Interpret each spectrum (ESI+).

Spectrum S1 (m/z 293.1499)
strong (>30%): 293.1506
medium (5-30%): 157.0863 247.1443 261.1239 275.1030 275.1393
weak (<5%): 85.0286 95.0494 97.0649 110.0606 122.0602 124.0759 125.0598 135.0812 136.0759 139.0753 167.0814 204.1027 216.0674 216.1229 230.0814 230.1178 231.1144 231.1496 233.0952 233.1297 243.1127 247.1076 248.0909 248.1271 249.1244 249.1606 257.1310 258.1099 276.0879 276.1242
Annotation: Ion formula C15H21N2O4+; adduct and structure open. Elutes at 2.6 min.
Peak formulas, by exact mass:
  85.0286 = C4H5O2+
  95.0494 = C6H7O+
  97.0649 = C6H9O+
  110.0606 = C6H8NO+
  122.0602 = C7H8NO+
  124.0759 = C7H10NO+
  125.0598 = C7H9O2+
  135.0812 = C9H11O+
  136.0759 = C8H10NO+
  139.0753 = C8H11O2+
  157.0863 = C8H13O3+
  167.0814 = C8H11N2O2+
  204.1027 = C12H14NO2+ loss of C3H7NO2
  216.1229 = C10H18NO4+ loss of C5H3N
  230.0814 = C13H12NO3+ loss of C2H9NO
  230.1178 = C14H16NO2+ loss of CH5NO2
  231.1496 = C14H19N2O+ loss of CH2O3
  233.1297 = C13H17N2O2+ loss of C2H4O2
  243.1127 = C14H15N2O2+ loss of CH6O2
  247.1076 = C13H15N2O3+ loss of C2H6O
  247.1443 = C14H19N2O2+ loss of CH2O2
  249.1244 = C13H17N2O3+ loss of C2H4O
  249.1606 = C14H21N2O2+ loss of CO2
  261.1239 = C14H17N2O3+ loss of CH4O
  275.1393 = C15H19N2O3+ loss of H2O
  276.1242 = C15H18NO4+ loss of NH3
  293.1506 = C15H21N2O4+ (precursor)

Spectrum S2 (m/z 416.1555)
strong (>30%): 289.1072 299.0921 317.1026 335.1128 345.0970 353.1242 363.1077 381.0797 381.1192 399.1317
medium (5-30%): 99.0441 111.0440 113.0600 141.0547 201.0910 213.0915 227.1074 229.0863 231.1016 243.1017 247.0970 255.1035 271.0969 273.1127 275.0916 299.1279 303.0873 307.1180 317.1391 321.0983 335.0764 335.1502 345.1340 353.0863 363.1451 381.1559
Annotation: Likely formula C18H22O10 ([M+NH4]+, ion C18H26NO10+). Elutes at 2.6 min.
Peak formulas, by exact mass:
  99.0441 = C5H7O2+
  111.0440 = C6H7O2+
  113.0600 = C6H9O2+
  141.0547 = C7H9O3+
  201.0910 = C13H13O2+
  213.0915 = C14H13O2+
  227.1074 = C15H15O2+
  231.1016 = C14H15O3+
  243.1017 = C15H15O3+
  247.0970 = C14H15O4+
  271.0969 = C16H15O4+
  273.1127 = C16H17O4+
  275.0916 = C15H15O5+
  289.1072 = C16H17O5+
  299.0921 = C17H15O5+
  303.0873 = C16H15O6+
  307.1180 = C16H19O6+
  317.1026 = C17H17O6+ loss of CH9NO4
  335.0764 = C16H15O8+ loss of C2H11NO2
  335.1128 = C17H19O7+ loss of CH7NO3
  345.0970 = C18H17O7+ loss of H9NO3
  353.0863 = C16H17O9+ loss of C2H9NO
  353.1242 = C17H21O8+ loss of CH5NO2
  363.1077 = C18H19O8+ loss of 2 H2O + NH3
  381.1192 = C18H21O9+ loss of H2O + NH3

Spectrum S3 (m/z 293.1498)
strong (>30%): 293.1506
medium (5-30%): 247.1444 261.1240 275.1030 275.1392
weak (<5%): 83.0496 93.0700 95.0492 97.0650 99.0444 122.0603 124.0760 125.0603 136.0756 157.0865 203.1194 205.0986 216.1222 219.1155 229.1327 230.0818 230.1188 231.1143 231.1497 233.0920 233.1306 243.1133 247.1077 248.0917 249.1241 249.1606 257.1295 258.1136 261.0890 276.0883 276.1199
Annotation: Ion formula C15H21N2O4+; adduct and structure open. Elutes at 2.5 min.
Peak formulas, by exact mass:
  83.0496 = C5H7O+
  93.0700 = C7H9+
  95.0492 = C6H7O+
  97.0650 = C6H9O+
  99.0444 = C5H7O2+
  122.0603 = C7H8NO+
  124.0760 = C7H10NO+
  125.0603 = C7H9O2+
  136.0756 = C8H10NO+
  157.0865 = C8H13O3+
  230.0818 = C13H12NO3+ loss of C2H9NO
  231.1497 = C14H19N2O+ loss of CH2O3
  233.0920 = C12H13N2O3+ loss of C3H8O
  243.1133 = C14H15N2O2+ loss of CH6O2
  247.1077 = C13H15N2O3+ loss of C2H6O
  247.1444 = C14H19N2O2+ loss of CH2O2
  248.0917 = C13H14NO4+ loss of C2H7N
  249.1241 = C13H17N2O3+ loss of C2H4O
  249.1606 = C14H21N2O2+ loss of CO2
  257.1295 = C15H17N2O2+ loss of 2 H2O
  258.1136 = C15H16NO3+ loss of H2O + NH3
  261.1240 = C14H17N2O3+ loss of CH4O
  275.1392 = C15H19N2O3+ loss of H2O
  293.1506 = C15H21N2O4+ (precursor)

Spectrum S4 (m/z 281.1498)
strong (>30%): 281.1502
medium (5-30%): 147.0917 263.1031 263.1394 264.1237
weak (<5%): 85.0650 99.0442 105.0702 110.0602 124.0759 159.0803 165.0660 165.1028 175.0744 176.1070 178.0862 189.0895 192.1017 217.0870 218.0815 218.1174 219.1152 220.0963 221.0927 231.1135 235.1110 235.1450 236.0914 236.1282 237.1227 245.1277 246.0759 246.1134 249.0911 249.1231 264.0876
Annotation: Ion formula C14H21N2O4+; adduct and structure open. Elutes at 2.6 min.
Peak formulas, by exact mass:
  85.0650 = C5H9O+
  99.0442 = C5H7O2+
  105.0702 = C8H9+
  110.0602 = C6H8NO+
  124.0759 = C7H10NO+
  147.0917 = C9H11N2+
  159.0803 = C11H11O+
  165.0660 = C8H9N2O2+
  165.1028 = C9H13N2O+
  176.1070 = C11H14NO+
  178.0862 = C10H12NO2+
  192.1017 = C11H14NO2+ loss of C3H7NO2
  217.0870 = C13H13O3+ loss of CH8N2O
  218.0815 = C12H12NO3+ loss of C2H9NO
  218.1174 = C13H16NO2+ loss of CH5NO2
  220.0963 = C12H14NO3+ loss of C2H7NO
  221.0927 = C11H13N2O3+ loss of C3H8O
  231.1135 = C13H15N2O2+ loss of CH6O2
  235.1450 = C13H19N2O2+ loss of CH2O2
  236.0914 = C12H14NO4+ loss of C2H7N
  236.1282 = C13H18NO3+ loss of CH3NO
  237.1227 = C12H17N2O3+ loss of C2H4O
  245.1277 = C14H17N2O2+ loss of 2 H2O
  246.1134 = C14H16NO3+ loss of H2O + NH3
  249.1231 = C13H17N2O3+ loss of CH4O
  263.1394 = C14H19N2O3+ loss of H2O
  264.1237 = C14H18NO4+ loss of NH3
  281.1502 = C14H21N2O4+ (precursor)

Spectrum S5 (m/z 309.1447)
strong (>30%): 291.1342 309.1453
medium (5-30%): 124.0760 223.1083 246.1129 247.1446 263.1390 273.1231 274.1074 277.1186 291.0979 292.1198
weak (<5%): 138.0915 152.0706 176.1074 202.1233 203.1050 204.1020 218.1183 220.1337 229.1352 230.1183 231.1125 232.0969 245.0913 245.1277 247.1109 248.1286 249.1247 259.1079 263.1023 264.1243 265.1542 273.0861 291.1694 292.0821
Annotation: Ion formula C15H21N2O5+; adduct and structure open. Elutes at 2.6 min.
Peak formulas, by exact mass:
  124.0760 = C7H10NO+
  138.0915 = C8H12NO+
  152.0706 = C8H10NO2+
  176.1074 = C11H14NO+
  202.1233 = C13H16NO+
  204.1020 = C12H14NO2+
  218.1183 = C13H16NO2+ loss of C2H5NO3
  220.1337 = C13H18NO2+ loss of C2H3NO3
  223.1083 = C11H15N2O3+ loss of C4H6O2
  230.1183 = C14H16NO2+ loss of CH5NO3
  231.1125 = C13H15N2O2+ loss of C2H6O3
  232.0969 = C13H14NO3+ loss of C2H7NO2
  245.1277 = C14H17N2O2+ loss of CH2O2 + H2O
  246.1129 = C14H16NO3+ loss of CH5NO2
  247.1446 = C14H19N2O2+ loss of CH2O3
  248.1286 = C14H18NO3+ loss of CH3NO2
  259.1079 = C14H15N2O3+ loss of CH6O2
  263.1023 = C13H15N2O4+ loss of C2H6O
  263.1390 = C14H19N2O3+ loss of CH2O2
  265.1542 = C14H21N2O3+ loss of CO2
  273.1231 = C15H17N2O3+ loss of 2 H2O
  274.1074 = C15H16NO4+ loss of H2O + NH3
  277.1186 = C14H17N2O4+ loss of CH4O
  291.1342 = C15H19N2O4+ loss of H2O
  309.1453 = C15H21N2O5+ (precursor)

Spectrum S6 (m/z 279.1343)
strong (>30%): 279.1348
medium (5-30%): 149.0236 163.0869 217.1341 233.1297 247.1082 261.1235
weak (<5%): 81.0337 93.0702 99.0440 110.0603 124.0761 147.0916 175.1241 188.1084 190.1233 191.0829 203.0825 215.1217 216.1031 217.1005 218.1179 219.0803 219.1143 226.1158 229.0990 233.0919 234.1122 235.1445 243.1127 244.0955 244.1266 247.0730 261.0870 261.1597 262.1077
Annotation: Ion formula C14H19N2O4+; adduct and structure open. Elutes at 2.5 min.
Peak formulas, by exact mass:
  81.0337 = C5H5O+
  93.0702 = C7H9+
  99.0440 = C5H7O2+
  110.0603 = C6H8NO+
  124.0761 = C7H10NO+
  147.0916 = C9H11N2+
  149.0236 = C8H5O3+
  163.0869 = C9H11N2O+
  175.1241 = C11H15N2+
  190.1233 = C12H16NO+ loss of C2H3NO3
  203.0825 = C11H11N2O2+ loss of C3H8O2
  216.1031 = C13H14NO2+ loss of CH5NO2
  217.1341 = C13H17N2O+ loss of CH2O3
  218.1179 = C13H16NO2+ loss of CH3NO2
  233.0919 = C12H13N2O3+ loss of C2H6O
  233.1297 = C13H17N2O2+ loss of CH2O2
  234.1122 = C13H16NO3+ loss of CH3NO
  235.1445 = C13H19N2O2+ loss of CO2
  243.1127 = C14H15N2O2+ loss of 2 H2O
  247.1082 = C13H15N2O3+ loss of CH4O
  261.1235 = C14H17N2O3+ loss of H2O
  262.1077 = C14H16NO4+ loss of NH3
  279.1348 = C14H19N2O4+ (precursor)

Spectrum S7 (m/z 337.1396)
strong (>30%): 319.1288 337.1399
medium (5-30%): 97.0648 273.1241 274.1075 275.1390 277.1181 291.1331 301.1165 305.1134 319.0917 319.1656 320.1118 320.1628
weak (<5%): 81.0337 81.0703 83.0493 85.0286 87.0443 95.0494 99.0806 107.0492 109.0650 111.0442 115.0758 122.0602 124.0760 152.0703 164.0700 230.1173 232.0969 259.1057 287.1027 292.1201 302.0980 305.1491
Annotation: Likely formula C16H20N2O6 ([M+H]+, ion C16H21N2O6+). Elutes at 2.7 min.
Peak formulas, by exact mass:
  81.0337 = C5H5O+
  81.0703 = C6H9+
  83.0493 = C5H7O+
  85.0286 = C4H5O2+
  87.0443 = C4H7O2+
  95.0494 = C6H7O+
  97.0648 = C6H9O+
  99.0806 = C6H11O+
  107.0492 = C7H7O+
  109.0650 = C7H9O+
  111.0442 = C6H7O2+
  115.0758 = C6H11O2+
  122.0602 = C7H8NO+
  124.0760 = C7H10NO+
  152.0703 = C8H10NO2+
  164.0700 = C9H10NO2+
  230.1173 = C14H16NO2+
  232.0969 = C13H14NO3+
  259.1057 = C11H17NO6+•
  273.1241 = C15H17N2O3+ loss of CH2O2 + H2O
  274.1075 = C15H16NO4+ loss of CH5NO2
  275.1390 = C15H19N2O3+ loss of CH2O3
  277.1181 = C14H17N2O4+ loss of C2H4O2
  287.1027 = C15H15N2O4+ loss of CH6O2
  305.1134 = C15H17N2O5+ loss of CH4O
  319.1288 = C16H19N2O5+ loss of H2O
  337.1399 = C16H21N2O6+ (precursor)

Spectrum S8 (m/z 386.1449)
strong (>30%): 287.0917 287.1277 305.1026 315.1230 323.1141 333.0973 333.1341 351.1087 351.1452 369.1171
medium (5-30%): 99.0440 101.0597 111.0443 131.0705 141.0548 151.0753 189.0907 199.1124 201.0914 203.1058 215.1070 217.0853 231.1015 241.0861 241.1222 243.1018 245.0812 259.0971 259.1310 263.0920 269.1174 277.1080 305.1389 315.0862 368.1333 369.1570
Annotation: Likely formula C17H20O9 ([M+NH4]+, ion C17H24NO9+). Elutes at 2.6 min.
Peak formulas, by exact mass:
  99.0440 = C5H7O2+
  101.0597 = C5H9O2+
  111.0443 = C6H7O2+
  131.0705 = C6H11O3+
  141.0548 = C7H9O3+
  151.0753 = C9H11O2+
  189.0907 = C12H13O2+
  199.1124 = C14H15O+
  201.0914 = C13H13O2+
  215.1070 = C14H15O2+
  217.0853 = C13H13O3+
  231.1015 = C14H15O3+
  241.0861 = C15H13O3+
  241.1222 = C16H17O2+
  243.1018 = C15H15O3+
  245.0812 = C14H13O4+
  259.0971 = C15H15O4+
  263.0920 = C14H15O5+
  277.1080 = C15H17O5+
  287.0917 = C16H15O5+ loss of CH9NO4
  305.1026 = C16H17O6+ loss of CH7NO3
  315.0862 = C17H15O6+ loss of H9NO3
  333.0973 = C17H17O7+ loss of 2 H2O + NH3
  351.1087 = C17H19O8+ loss of H2O + NH3
  368.1333 = C17H22NO8+ loss of H2O

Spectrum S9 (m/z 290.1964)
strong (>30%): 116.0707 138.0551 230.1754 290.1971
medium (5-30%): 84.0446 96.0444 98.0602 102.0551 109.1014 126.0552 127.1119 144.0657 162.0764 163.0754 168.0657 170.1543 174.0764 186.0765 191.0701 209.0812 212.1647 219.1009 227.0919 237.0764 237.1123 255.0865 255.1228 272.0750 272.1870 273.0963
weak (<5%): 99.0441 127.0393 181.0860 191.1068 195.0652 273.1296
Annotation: Likely formula C14H27NO5 ([M+H]+, ion C14H28NO5+). Elutes at 2.5 min.
Peak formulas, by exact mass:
  84.0446 = C4H6NO+
  96.0444 = C5H6NO+
  98.0602 = C5H8NO+
  99.0441 = C5H7O2+
  102.0551 = C4H8NO2+
  109.1014 = C8H13+
  116.0707 = C5H10NO2+
  126.0552 = C6H8NO2+
  127.0393 = C6H7O3+
  127.1119 = C8H15O+
  138.0551 = C7H8NO2+
  144.0657 = C6H10NO3+
  162.0764 = C6H12NO4+
  170.1543 = C10H20NO+
  174.0764 = C7H12NO4+
  191.1068 = C12H15O2+ loss of C2H13NO3
  212.1647 = C12H22NO2+ loss of C2H6O3
  230.1754 = C12H24NO3+ loss of C2H4O2
  290.1971 = C14H28NO5+ (precursor)

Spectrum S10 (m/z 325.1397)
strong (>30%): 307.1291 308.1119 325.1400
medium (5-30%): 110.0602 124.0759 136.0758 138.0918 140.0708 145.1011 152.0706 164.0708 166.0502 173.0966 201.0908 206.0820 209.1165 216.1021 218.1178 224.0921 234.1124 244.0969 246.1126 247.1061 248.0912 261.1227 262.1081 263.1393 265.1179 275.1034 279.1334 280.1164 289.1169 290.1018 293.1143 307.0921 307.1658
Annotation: Ion formula C15H21N2O6+; adduct and structure open. Elutes at 2.6 min.
Peak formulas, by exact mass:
  110.0602 = C6H8NO+
  124.0759 = C7H10NO+
  136.0758 = C8H10NO+
  138.0918 = C8H12NO+
  140.0708 = C7H10NO2+
  152.0706 = C8H10NO2+
  164.0708 = C9H10NO2+
  166.0502 = C8H8NO3+
  173.0966 = C12H13O+
  201.0908 = C13H13O2+
  206.0820 = C11H12NO3+
  209.1165 = C12H17O3+
  216.1021 = C13H14NO2+
  218.1178 = C13H16NO2+
  224.0921 = C11H14NO4+
  234.1124 = C13H16NO3+ loss of C2H5NO3
  244.0969 = C14H14NO3+ loss of CH7NO3
  246.1126 = C14H16NO3+ loss of CH5NO3
  248.0912 = C13H14NO4+ loss of C2H7NO2
  261.1227 = C14H17N2O3+ loss of CH2O2 + H2O
  262.1081 = C14H16NO4+ loss of CH5NO2
  263.1393 = C14H19N2O3+ loss of CH2O3
  265.1179 = C13H17N2O4+ loss of C2H4O2
  275.1034 = C14H15N2O4+ loss of CH6O2
  279.1334 = C14H19N2O4+ loss of CH2O2
  290.1018 = C15H16NO5+ loss of H2O + NH3
  293.1143 = C14H17N2O5+ loss of CH4O
  307.1291 = C15H19N2O5+ loss of H2O
  325.1400 = C15H21N2O6+ (precursor)

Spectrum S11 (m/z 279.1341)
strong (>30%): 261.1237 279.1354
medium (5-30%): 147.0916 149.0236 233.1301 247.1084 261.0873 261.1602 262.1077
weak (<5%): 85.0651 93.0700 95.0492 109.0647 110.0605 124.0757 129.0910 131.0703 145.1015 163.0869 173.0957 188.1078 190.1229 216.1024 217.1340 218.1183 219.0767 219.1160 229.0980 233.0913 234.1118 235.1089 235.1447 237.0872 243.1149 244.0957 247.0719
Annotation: Ion formula C14H19N2O4+; adduct and structure open. Elutes at 2.6 min.
Peak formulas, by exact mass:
  85.0651 = C5H9O+
  93.0700 = C7H9+
  95.0492 = C6H7O+
  109.0647 = C7H9O+
  110.0605 = C6H8NO+
  124.0757 = C7H10NO+
  129.0910 = C7H13O2+
  131.0703 = C6H11O3+
  147.0916 = C9H11N2+
  149.0236 = C8H5O3+
  163.0869 = C9H11N2O+
  173.0957 = C12H13O+
  188.1078 = C12H14NO+ loss of C2H5NO3
  190.1229 = C12H16NO+ loss of C2H3NO3
  216.1024 = C13H14NO2+ loss of CH5NO2
  217.1340 = C13H17N2O+ loss of CH2O3
  218.1183 = C13H16NO2+ loss of CH3NO2
  219.0767 = C11H11N2O3+ loss of C3H8O
  229.0980 = C13H13N2O2+ loss of CH6O2
  233.0913 = C12H13N2O3+ loss of C2H6O
  234.1118 = C13H16NO3+ loss of CH3NO
  235.1089 = C12H15N2O3+ loss of C2H4O
  235.1447 = C13H19N2O2+ loss of CO2
  237.0872 = C11H13N2O4+ loss of C3H6
  247.1084 = C13H15N2O3+ loss of CH4O
  261.1237 = C14H17N2O3+ loss of H2O
  262.1077 = C14H16NO4+ loss of NH3
  279.1354 = C14H19N2O4+ (precursor)

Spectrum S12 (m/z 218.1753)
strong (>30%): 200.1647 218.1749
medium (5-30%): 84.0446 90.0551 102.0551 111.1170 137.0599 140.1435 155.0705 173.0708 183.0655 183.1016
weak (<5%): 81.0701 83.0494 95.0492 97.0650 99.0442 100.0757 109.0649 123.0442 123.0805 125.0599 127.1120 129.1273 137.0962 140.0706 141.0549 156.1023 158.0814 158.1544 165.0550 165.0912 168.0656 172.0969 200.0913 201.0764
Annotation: Likely formula C11H23NO3 ([M+H]+, ion C11H24NO3+). Elutes at 2.6 min.
Peak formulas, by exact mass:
  81.0701 = C6H9+
  84.0446 = C4H6NO+
  90.0551 = C3H8NO2+
  95.0492 = C6H7O+
  97.0650 = C6H9O+
  99.0442 = C5H7O2+
  102.0551 = C4H8NO2+
  109.0649 = C7H9O+
  111.1170 = C8H15+
  123.0805 = C8H11O+ loss of C3H13NO2
  127.1120 = C8H15O+ loss of C3H9NO2
  129.1273 = C8H17O+ loss of C3H7NO2
  137.0962 = C9H13O+ loss of C2H11NO2
  140.1435 = C9H18N+ loss of C2H6O3
  156.1023 = C8H14NO2+ loss of C3H10O
  158.1544 = C9H20NO+ loss of C2H4O2
  200.1647 = C11H22NO2+ loss of H2O
  218.1749 = C11H24NO3+ (precursor)

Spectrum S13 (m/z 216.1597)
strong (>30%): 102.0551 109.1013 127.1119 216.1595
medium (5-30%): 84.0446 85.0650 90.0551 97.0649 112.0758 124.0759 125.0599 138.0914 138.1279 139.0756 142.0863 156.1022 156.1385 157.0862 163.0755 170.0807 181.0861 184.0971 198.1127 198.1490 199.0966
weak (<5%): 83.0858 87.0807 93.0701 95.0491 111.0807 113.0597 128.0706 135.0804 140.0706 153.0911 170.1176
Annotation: Likely formula C11H21NO3 ([M+H]+, ion C11H22NO3+). Elutes at 2.6 min.
Peak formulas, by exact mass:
  83.0858 = C6H11+
  84.0446 = C4H6NO+
  85.0650 = C5H9O+
  90.0551 = C3H8NO2+
  93.0701 = C7H9+
  95.0491 = C6H7O+
  97.0649 = C6H9O+
  102.0551 = C4H8NO2+
  109.1013 = C8H13+
  111.0807 = C7H11O+
  112.0758 = C6H10NO+
  113.0597 = C6H9O2+
  127.1119 = C8H15O+ loss of C3H7NO2
  128.0706 = C6H10NO2+ loss of C5H12O
  135.0804 = C9H11O+ loss of C2H11NO2
  138.0914 = C8H12NO+ loss of C3H10O2
  138.1279 = C9H16N+ loss of C2H6O3
  139.0756 = C8H11O2+ loss of C3H11NO
  142.0863 = C7H12NO2+ loss of C4H10O
  153.0911 = C9H13O2+ loss of C2H9NO
  156.1022 = C8H14NO2+ loss of C3H8O
  156.1385 = C9H18NO+ loss of C2H4O2
  157.0862 = C8H13O3+ loss of C3H9N
  170.1176 = C9H16NO2+ loss of C2H6O
  198.1490 = C11H20NO2+ loss of H2O
  216.1595 = C11H22NO3+ (precursor)

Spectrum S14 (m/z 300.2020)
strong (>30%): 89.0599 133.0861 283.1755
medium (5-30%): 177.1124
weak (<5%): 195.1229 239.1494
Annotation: Hexaethylene glycol, OCCOCCOCCOCCOCCOCCO; C12H26O7, [M+NH4]+. No standard was run. Class: Organooxygen compounds. Elutes at 2.6 min.
Peak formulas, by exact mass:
  89.0599 = C4H9O2+
  239.1494 = C10H23O6+ loss of C2H7NO
  283.1755 = C12H27O7+ loss of NH3
Candidates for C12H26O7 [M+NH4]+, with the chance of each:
  Hexaethylene glycol, OCCOCCOCCOCCOCCOCCO (95%)
  none of these (5%)

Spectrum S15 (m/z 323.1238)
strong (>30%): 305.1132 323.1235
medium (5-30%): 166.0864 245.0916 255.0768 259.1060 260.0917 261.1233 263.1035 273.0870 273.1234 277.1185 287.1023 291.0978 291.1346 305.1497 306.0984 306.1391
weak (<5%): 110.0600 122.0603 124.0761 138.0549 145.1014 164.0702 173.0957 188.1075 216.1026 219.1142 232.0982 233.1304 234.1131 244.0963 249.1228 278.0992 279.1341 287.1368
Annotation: Ion formula C15H19N2O6+; adduct and structure open. Elutes at 2.6 min.
Peak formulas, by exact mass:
  110.0600 = C6H8NO+
  122.0603 = C7H8NO+
  124.0761 = C7H10NO+
  138.0549 = C7H8NO2+
  164.0702 = C9H10NO2+
  166.0864 = C9H12NO2+
  173.0957 = C12H13O+
  188.1075 = C12H14NO+
  216.1026 = C13H14NO2+
  234.1131 = C13H16NO3+ loss of C2H3NO3
  244.0963 = C14H14NO3+ loss of CH5NO3
  245.0916 = C13H13N2O3+ loss of C2H6O3
  249.1228 = C13H17N2O3+ loss of C2H2O3
  255.0768 = C14H11N2O3+ loss of CH8O3
  259.1060 = C11H17NO6+•
  260.0917 = C14H14NO4+ loss of CH5NO2
  261.1233 = C14H17N2O3+ loss of CH2O3
  263.1035 = C13H15N2O4+ loss of C2H4O2
  273.0870 = C14H13N2O4+ loss of CH6O2
  277.1185 = C14H17N2O4+ loss of CH2O2
  279.1341 = C14H19N2O4+ loss of CO2
  287.1023 = C15H15N2O4+ loss of 2 H2O
  291.0978 = C14H15N2O5+ loss of CH4O
  305.1132 = C15H17N2O5+ loss of H2O
  306.0984 = C15H16NO6+ loss of NH3
  323.1235 = C15H19N2O6+ (precursor)

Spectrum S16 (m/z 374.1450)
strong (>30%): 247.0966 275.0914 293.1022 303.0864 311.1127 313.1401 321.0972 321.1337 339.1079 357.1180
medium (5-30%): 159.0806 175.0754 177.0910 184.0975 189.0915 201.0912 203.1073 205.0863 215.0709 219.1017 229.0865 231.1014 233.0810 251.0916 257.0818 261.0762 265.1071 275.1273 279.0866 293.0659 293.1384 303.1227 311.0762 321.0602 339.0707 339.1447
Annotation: Likely formula C16H20O9 ([M+NH4]+, ion C16H24NO9+). Elutes at 2.6 min.
Peak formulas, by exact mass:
  159.0806 = C11H11O+
  175.0754 = C11H11O2+
  177.0910 = C11H13O2+
  184.0975 = C9H14NO3+
  189.0915 = C12H13O2+
  201.0912 = C13H13O2+
  203.1073 = C13H15O2+
  205.0863 = C12H13O3+
  215.0709 = C13H11O3+
  219.1017 = C13H15O3+
  229.0865 = C14H13O3+
  231.1014 = C14H15O3+
  233.0810 = C13H13O4+
  247.0966 = C14H15O4+
  251.0916 = C13H15O5+
  257.0818 = C15H13O4+
  261.0762 = C14H13O5+
  265.1071 = C14H17O5+
  275.0914 = C15H15O5+ loss of CH9NO4
  279.0866 = C14H15O6+ loss of C2H9NO3
  293.0659 = C14H13O7+ loss of C2H11NO2
  293.1022 = C15H17O6+ loss of CH7NO3
  303.0864 = C16H15O6+ loss of H9NO3
  311.0762 = C14H15O8+ loss of C2H9NO
  311.1127 = C15H19O7+ loss of CH5NO2
  321.0972 = C16H17O7+ loss of 2 H2O + NH3
  339.1079 = C16H19O8+ loss of H2O + NH3
  357.1180 = C16H21O9+ loss of NH3

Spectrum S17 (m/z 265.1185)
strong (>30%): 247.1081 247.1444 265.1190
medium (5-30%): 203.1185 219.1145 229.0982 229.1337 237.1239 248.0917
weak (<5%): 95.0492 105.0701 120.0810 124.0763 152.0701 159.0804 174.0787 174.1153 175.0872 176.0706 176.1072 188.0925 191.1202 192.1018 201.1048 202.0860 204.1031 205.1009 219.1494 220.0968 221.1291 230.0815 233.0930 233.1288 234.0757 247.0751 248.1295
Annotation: Ion formula C13H17N2O4+; adduct and structure open. Elutes at 2.6 min.
Peak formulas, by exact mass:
  95.0492 = C6H7O+
  120.0810 = C8H10N+
  124.0763 = C7H10NO+
  159.0804 = C11H11O+
  175.0872 = C10H11N2O+ loss of C3H6O3
  176.0706 = C10H10NO2+ loss of C3H7NO2
  176.1072 = C11H14NO+ loss of C2H3NO3
  188.0925 = C8H14NO4+ loss of C5H3N
  192.1018 = C11H14NO2+ loss of C2H3NO2
  202.0860 = C12H12NO2+ loss of CH5NO2
  203.1185 = C12H15N2O+ loss of CH2O3
  204.1031 = C12H14NO2+ loss of CH3NO2
  220.0968 = C12H14NO3+ loss of CH3NO
  221.1291 = C12H17N2O2+ loss of CO2
  229.0982 = C13H13N2O2+ loss of 2 H2O
  230.0815 = C13H12NO3+ loss of H2O + NH3
  233.0930 = C12H13N2O3+ loss of CH4O
  234.0757 = C12H12NO4+ loss of CH5N
  237.1239 = C12H17N2O3+ loss of CO
  247.1081 = C13H15N2O3+ loss of H2O
  248.0917 = C13H14NO4+ loss of NH3
  265.1190 = C13H17N2O4+ (precursor)

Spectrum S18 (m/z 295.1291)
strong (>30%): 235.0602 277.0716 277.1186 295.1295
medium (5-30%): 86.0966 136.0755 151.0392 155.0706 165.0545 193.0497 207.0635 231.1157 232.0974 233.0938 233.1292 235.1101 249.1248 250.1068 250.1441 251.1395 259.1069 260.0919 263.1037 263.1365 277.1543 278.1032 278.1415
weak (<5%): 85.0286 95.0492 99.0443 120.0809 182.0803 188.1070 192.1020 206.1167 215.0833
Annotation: Ion formula C14H19N2O5+; adduct and structure open. Elutes at 2.5 min.
Peak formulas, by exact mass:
  85.0286 = C4H5O2+
  86.0966 = C5H12N+
  95.0492 = C6H7O+
  99.0443 = C5H7O2+
  120.0809 = C8H10N+
  136.0755 = C8H10NO+
  151.0392 = C8H7O3+
  155.0706 = C8H11O3+
  165.0545 = C9H9O3+
  188.1070 = C12H14NO+
  192.1020 = C11H14NO2+
  193.0497 = C10H9O4+
  232.0974 = C13H14NO3+ loss of CH5NO2
  233.1292 = C13H17N2O2+ loss of CH2O3
  235.0602 = C12H11O5+ loss of C2H8N2
  250.1068 = C13H16NO4+ loss of CH3NO
  251.1395 = C13H19N2O3+ loss of CO2
  260.0919 = C14H14NO4+ loss of H2O + NH3
  263.1037 = C13H15N2O4+ loss of CH4O
  277.1186 = C14H17N2O4+ loss of H2O
  278.1032 = C14H16NO5+ loss of NH3
  295.1295 = C14H19N2O5+ (precursor)
Candidates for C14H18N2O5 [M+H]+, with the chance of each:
  NC(=O)CCC(NC(Cc1ccccc1)C(=O)O)C(=O)O (16%)
  Glutamylphenylalanine, NC(CCC(=O)NC(Cc1ccccc1)C(=O)O)C(=O)O (4%)
  none of these (80%)

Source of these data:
Source given for the study: Ocean Environmental Samples
Acquired on: Q Exactive
Study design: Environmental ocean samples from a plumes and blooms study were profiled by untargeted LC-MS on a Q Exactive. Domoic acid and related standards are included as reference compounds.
This injection: method: Q Exactive LC-MS
Study: 220420 PlumesBlooms EnvMetabOrbi
Repository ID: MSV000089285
